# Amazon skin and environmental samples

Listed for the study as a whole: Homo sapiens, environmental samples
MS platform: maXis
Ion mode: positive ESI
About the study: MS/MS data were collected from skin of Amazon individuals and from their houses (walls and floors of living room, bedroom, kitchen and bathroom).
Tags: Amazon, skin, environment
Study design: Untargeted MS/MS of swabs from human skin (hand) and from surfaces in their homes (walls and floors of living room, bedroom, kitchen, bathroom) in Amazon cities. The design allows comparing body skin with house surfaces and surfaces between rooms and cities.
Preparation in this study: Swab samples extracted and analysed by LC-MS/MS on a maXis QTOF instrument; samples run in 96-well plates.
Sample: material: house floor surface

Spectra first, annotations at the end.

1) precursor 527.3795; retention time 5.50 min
527.3791 ... 10000 (C26H55O10+ precursor)
415.2546 ... 1725 (C18H39O10+ (loss of C8H16))
265.1648 ... 1404 (C12H25O6+)
245.2121 ... 2430 (C14H29O3+)
221.1396 ... 1693 (C10H21O5+)
201.1855 ... 3862 (C12H25O2+)
177.1130 ... 5332 (C8H17O4+)
157.1607 ... 1672
133.0869 ... 6885 (C6H13O3+)
89.0601 ... 4792 (C4H9O2+)
2) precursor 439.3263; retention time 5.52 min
439.3240 ... 10000 (C22H47O8+ precursor)
327.2002 ... 6426 (C14H31O8+ (loss of C8H16))
283.1713 ... 2627
245.2112 ... 4250 (C14H29O3+ (loss of C8H18O5))
202.1875 ... 2018
201.1843 ... 4104 (C12H25O2+)
177.1112 ... 6079 (C8H17O4+)
157.1576 ... 3259 (C10H21O+)
133.0869 ... 9224 (C6H13O3+)
89.0600 ... 8208 (C4H9O2+)
3) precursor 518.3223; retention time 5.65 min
518.3234 ... 4668 (C26H49NO7P+ precursor)
500.2998 ... 1381
498.3100 ... 1312
403.1986 ... 1394
306.2113 ... 1746
265.1665 ... 1191 (C15H23NO3+•)
184.0729 ... 10000 (C5H15NO4P+)
121.1014 ... 1285 (C9H13+)
109.0614 ... 1381
104.1074 ... 2137 (C5H14NO+)
4) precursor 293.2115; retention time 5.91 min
293.2115 ... 10000 (C18H29O3+ precursor)
277.2180 ... 405
275.1997 ... 711 (C18H27O2+ (loss of H2O))
223.1343 ... 465 (C13H19O3+ (loss of C5H10))
177.1254 ... 645
159.1154 ... 392
151.1114 ... 2029 (C10H15O+ (loss of C8H14O2))
149.0972 ... 525
117.0704 ... 381 (C9H9+ (loss of C9H20O3))
99.0816 ... 558
5) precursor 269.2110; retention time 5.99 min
269.2106 ... 2939 (C16H29O3+ precursor)
252.2071 ... 1509
251.2004 ... 10000 (C16H27O2+ (loss of H2O))
233.1922 ... 2257
155.1068 ... 4895 (C9H15O2+ (loss of C7H14O))
155.0507 ... 1707
125.0955 ... 2546 (C8H13O+ (loss of C8H16O2))
109.1003 ... 1483 (C8H13+ (loss of C8H16O3))
98.9839 ... 3647
93.0684 ... 1666
6) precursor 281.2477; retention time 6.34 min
281.2495 ... 5010 (C18H33O2+ precursor)
264.2416 ... 3474
263.2369 ... 10000 (C18H31O+ (loss of H2O))
245.2263 ... 6069 (C18H29+ (loss of 2 H2O))
179.1424 ... 3826 (C12H19O+ (loss of C6H14O))
163.1474 ... 3735 (C12H19+ (loss of C6H14O2))
161.1307 ... 4202
109.1015 ... 3838 (C8H13+ (loss of C10H20O2))
97.1016 ... 5195 (C7H13+ (loss of C11H20O2))
95.0855 ... 3213 (C7H11+ (loss of C11H22O2))
7) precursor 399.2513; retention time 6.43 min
399.2521 ... 9980 (C18H40O7P+ precursor)
379.2834 ... 406
300.1657 ... 960
299.1637 ... 10000 (C12H28O6P+ (loss of C6H12O))
243.0982 ... 513 (C8H20O6P+ (loss of C10H20O))
199.0735 ... 6128 (C6H16O5P+)
143.0111 ... 706 (C2H8O5P+)
101.0961 ... 1793 (C6H13O+)
98.9841 ... 709 (H4O4P+)
83.0876 ... 483
8) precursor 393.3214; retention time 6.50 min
285.1908 ... 288
240.1525 ... 1636
239.1495 ... 10000 (C10H23O6+ (loss of C11H22))
195.1240 ... 610
177.1100 ... 724
175.1507 ... 280
151.0971 ... 469 (C6H15O4+)
134.0908 ... 404
133.0865 ... 2451
89.0594 ... 2357
9) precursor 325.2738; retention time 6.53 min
323.2678 ... 1615
307.2273 ... 1852
263.2366 ... 10000 (C18H31O+ (loss of C2H6O2))
245.2251 ... 4229 (C18H29+ (loss of C2H8O3))
175.1473 ... 1677 (C13H19+ (loss of C7H18O3))
119.0854 ... 1573 (C9H11+)
109.1012 ... 2788 (C8H13+)
98.9854 ... 2593
97.1023 ... 1945
95.0844 ... 1605
10) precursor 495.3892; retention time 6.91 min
495.3884 ... 10000 (C26H55O8+ precursor)
327.2021 ... 2527 (C14H31O8+ (loss of C12H24))
257.2468 ... 2527 (C16H33O2+)
221.1383 ... 1072 (C10H21O5+)
213.2220 ... 886 (C14H29O+)
177.1123 ... 3574 (C8H17O4+)
134.0889 ... 1196
133.0858 ... 7002 (C6H13O3+)
117.0929 ... 1411
89.0597 ... 5430 (C4H9O2+)
11) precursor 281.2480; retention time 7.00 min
281.2483 ... 7417 (C18H33O2+ precursor)
265.2574 ... 3726
263.2382 ... 10000 (C18H31O+ (loss of H2O))
245.2247 ... 5312
242.2468 ... 3850
165.1649 ... 2871
125.1320 ... 2871 (C9H17+ (loss of C9H16O2))
109.1018 ... 3958 (C8H13+ (loss of C10H20O2))
97.1014 ... 7075 (C7H13+ (loss of C11H20O2))
95.0849 ... 4741 (C7H11+ (loss of C11H22O2))
12) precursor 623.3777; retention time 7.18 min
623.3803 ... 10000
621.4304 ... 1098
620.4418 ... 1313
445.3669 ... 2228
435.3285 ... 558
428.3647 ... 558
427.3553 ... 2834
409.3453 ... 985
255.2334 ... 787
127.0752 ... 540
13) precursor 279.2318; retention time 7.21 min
279.2320 ... 10000 (C18H31O2+ precursor)
209.1535 ... 1931 (C13H21O2+ (loss of C5H10))
149.0237 ... 1381
137.1332 ... 1186 (C10H17+ (loss of C8H14O2))
123.1173 ... 3831 (C9H15+ (loss of C9H16O2))
121.1016 ... 998 (C9H13+ (loss of C9H18O2))
109.1009 ... 3694 (C8H13+ (loss of C10H18O2))
97.1047 ... 1218
95.0858 ... 1069 (C7H11+ (loss of C11H20O2))
83.0845 ... 1154 (C6H11+ (loss of C12H20O2))
14) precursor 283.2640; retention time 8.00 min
283.2621 ... 5498 (C18H35O2+ precursor)
265.2526 ... 10000 (C18H33O+ (loss of H2O))
247.2427 ... 8159 (C18H31+ (loss of 2 H2O))
171.1371 ... 3528 (C10H19O2+ (loss of C8H16))
139.1128 ... 4900 (C9H15O+ (loss of C9H20O))
135.1167 ... 3250 (C10H15+ (loss of C8H20O2))
115.0743 ... 3499 (C6H11O2+ (loss of C12H24))
97.1015 ... 4385 (C7H13+ (loss of C11H22O2))
95.0853 ... 4250 (C7H11+ (loss of C11H24O2))
81.0713 ... 3279
15) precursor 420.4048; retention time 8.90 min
405.3771 ... 734
404.3828 ... 2152
403.3779 ... 10000 (C24H51O4+ (loss of NH3))
173.1310 ... 372
152.0981 ... 1041
151.0967 ... 4912 (C6H15O4+)
133.0857 ... 1958
108.0725 ... 316
107.0717 ... 463
89.0595 ... 2025
16) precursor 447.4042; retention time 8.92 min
447.4049 ... 10000 (C26H55O5+ precursor)
196.1307 ... 715
195.1233 ... 4592 (C8H19O5+)
177.1123 ... 1866
133.0855 ... 3235
107.0716 ... 753
97.0986 ... 784
89.0594 ... 3672
87.0443 ... 703 (C4H7O2+)
85.1005 ... 927 (C6H13+)

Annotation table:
1 (527.3795): C26H55O10+; most likely C26H54O10 as [M+H]+. No structure assigned. Class: Organooxygen compounds. Estimated probability 0.97.
Possible structures for C26H54O10 [M+H]+ (probability): CCCCCCCCOCCOCCOCCOCCOCCOCCOCCOCCOCCO (16%); none of these (84%)
2 (439.3263): C22H47O8+; most likely C22H46O8 as [M+H]+. No structure assigned. Estimated probability 0.94.
Possible structures for C22H46O8 [M+H]+ (probability): CCCCCCCCOCCOCCOCCOCCOCCOCCOCCO (26%); none of these (74%)
3 (518.3223): [M+H]+ of LPC 18:3, C26H48NO7P (rule-based lipid annotation).
4 (293.2115): Composition C18H29O3+; not identified further. Estimated probability 1.00.
5 (269.2110): Composition C16H29O3+; not identified further. Estimated probability 0.96.
6 (281.2477): Composition C18H33O2+; not identified further. Estimated probability 1.00.
7 (399.2513): [M+H]+ of C18H39O7P. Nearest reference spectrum Tri(butoxyethyl)phosphate, CCCCOCCOP(=O)(OCCOCCCC)OCCOCCCC; the fit is partial, so an isomer is as likely.
8 (393.3214): C21H45O6+; most likely C21H44O6 as [M+H]+. No structure assigned.
Possible structures for C21H44O6 [M+H]+ (probability): 2-[2-[2-[2-(2-undecoxyethoxy)ethoxy]ethoxy]ethoxy]ethanol, CCCCCCCCCCCOCCOCCOCCOCCOCCO (18%); CCCCCCCCCC(C)OCCOCCOCCOCCOCCO (12%); none of these (70%)
9 (325.2738): Composition C20H37O3+; not identified further. Estimated probability 0.96.
Possible structures for C20H36O3 [M+H]+ (probability): methoxymethyl (9Z,12Z)-octadeca-9,12-dienoate, CCCCCC=CCC=CCCCCCCCC(=O)OCOC (13%); ethyl (9Z,12Z)-octadeca-9,12-dieneperoxoate, CCCCCC=CCC=CCCCCCCCC(=O)OOCC (11%); none of these (76%)
10 (495.3892): C26H55O8+; most likely C26H54O8 as [M+H]+. No structure assigned.
Possible structures for C26H54O8 [M+H]+ (probability): Dodecylheptaglycol, CCCCCCCCCCCCOCCOCCOCCOCCOCCOCCOCCO (48%); none of these (52%)
11 (281.2480): Composition C18H33O2+; not identified further. Estimated probability 1.00.
12 (623.3777): Unassigned.
13 (279.2318): Composition C18H31O2+; not identified further. Estimated probability 1.00.
14 (283.2640): Composition C18H35O2+; not identified further. Estimated probability 1.00.
15 (420.4048): C24H54NO4+; most likely C24H50O4 as [M+NH4]+. No structure assigned. Estimated probability 0.97.
Possible structures for C24H50O4 [M+NH4]+ (probability): 2-[2-(2-octadecoxyethoxy)ethoxy]ethanol, CCCCCCCCCCCCCCCCCCOCCOCCOCCO (50%); CC(C)CCCCCCCCCCCCCCCOCCOCCOCCO (in silico) (3%); none of these (47%)
16 (447.4042): C26H55O5+; most likely C26H54O5 as [M+H]+. No structure assigned.
Possible structures for C26H54O5 [M+H]+ (probability): 2-[2-[2-(2-octadecoxyethoxy)ethoxy]ethoxy]ethanol, CCCCCCCCCCCCCCCCCCOCCOCCOCCOCCO (49%); none of these (51%)
